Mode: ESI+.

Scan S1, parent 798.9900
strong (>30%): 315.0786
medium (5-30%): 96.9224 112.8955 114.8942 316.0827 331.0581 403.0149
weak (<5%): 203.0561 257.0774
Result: Unassigned. It comes off at 19 s.

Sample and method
Source: Homo sapiens
MS platform: Q Exactive
Preparation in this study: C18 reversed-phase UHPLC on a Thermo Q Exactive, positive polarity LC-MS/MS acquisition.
Material: blood plasma
Method: C18 RP-UHPLC, positive mode, Q Exactive
Project: ONR HumanStudy
Tags: Sleep
